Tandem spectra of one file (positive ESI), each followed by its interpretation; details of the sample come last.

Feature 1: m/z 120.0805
103.055 100 C8H7+ loss of NH3
77.039 69 C6H5+ loss of C2H5N
91.055 53
120.082 33
102.048 21
118.065 15
104.059 13
117.056 12
72.938 8
78.045 8
Result: Composition C8H10N+; not identified further. Possibly formed in the source. Eluted at 32 s.

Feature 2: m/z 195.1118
98.060 100 C5H8NO+ loss of C5H7NO
120.081 72 C8H10N+ loss of C2H5NO2
195.112 51 C10H15N2O2+ precursor
70.065 49 C4H8N+
103.054 34 C8H7+ loss of C2H8N2O2
169.075 23
114.947 20
132.957 19
154.073 19 C7H10N2O2+•
142.956 18
Result: Composition C10H15N2O2+; not identified further. Eluted at 64 s.

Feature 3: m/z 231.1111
158.095 100 C11H12N+ loss of C2H3NO2
143.072 47 C10H9N+•
168.080 27 C12H10N+ loss of CH5NO2
154.065 17 C11H8N+ loss of C2H7NO2
157.088 13 C11H11N+•
159.099 11
146.060 10 C9H8NO+ loss of C4H7NO
130.064 9 C9H8N+ indolylmethyl (quinolinium)
169.084 9
156.081 8 C11H10N+ loss of C2H5NO2
Result: Neutral formula C13H14N2O2 ([M+H]+); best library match Tetrahydroharman-3-carboxylic acid, SMILES CC1NC(C(=O)O)Cc2c1[nH]c1ccccc21. Class: Alkaloids and derivatives > Harmala alkaloids. Eluted at 125 s.

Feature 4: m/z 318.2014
159.112 100 C7H15N2O2+
72.081 17 C4H10N+
173.128 11 C8H17N2O2+
86.096 9 C5H12N+
120.080 7 C8H10N+
84.081 6 C5H10N+
129.102 6 C6H13N2O+
160.117 6
136.077 5
173.090 5
Result: C14H28N3O5+; most likely C14H27N3O5 as [M+H]+. No structure assigned. Class: Carboxylic acids and derivatives. Eluted at 131 s.
Candidates for C14H27N3O5 [M+H]+, with the chance of each: Ser-Val-Leu, CC(C)CC(NC(=O)C(NC(=O)C(N)CO)C(C)C)C(=O)O 13%; Ser-Val-Ile, CCC(C)C(NC(=O)C(NC(=O)C(N)CO)C(C)C)C(=O)O 7%; something else 80%

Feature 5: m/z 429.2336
199.106 100 C9H15N2O3+
227.102 96 C10H15N2O4+
141.101 91 C7H13N2O+
358.197 89 C16H28N3O6+ loss of C3H5NO
169.097 89 C8H13N2O2+
243.134 77 C11H19N2O4+
70.066 43
298.140 26 C13H20N3O5+
132.102 26 C6H14NO2+
261.145 25 C11H21N2O5+
Result: C19H33N4O7+; most likely C19H32N4O7 as [M+H]+. No structure assigned. Class: Polypeptides. Eluted at 135 s.
Candidates for C19H32N4O7 [M+H]+, with the chance of each: CC(C)CC(NC(=O)C(CCC(=O)O)NC(=O)C1CCCN1C(=O)C(C)N)C(=O)O (in silico) 10%; CCC(C)C(NC(=O)C(CCC(=O)O)NC(=O)C1CCCN1C(=O)C(C)N)C(=O)O (in silico) 6%; something else 84%

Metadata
Species: Pseudomonas aeruginosa
Instrument: impact
Study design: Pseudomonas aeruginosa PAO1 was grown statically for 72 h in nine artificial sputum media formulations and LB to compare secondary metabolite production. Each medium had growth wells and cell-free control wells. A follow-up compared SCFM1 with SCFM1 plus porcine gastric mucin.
Medium: Cordwell artificial sputum medium
Time: 72 h
Strain: PAO1
Setting: static 24-well plate, 37 C
Porcine gastric mucin % w/v: 1
Title: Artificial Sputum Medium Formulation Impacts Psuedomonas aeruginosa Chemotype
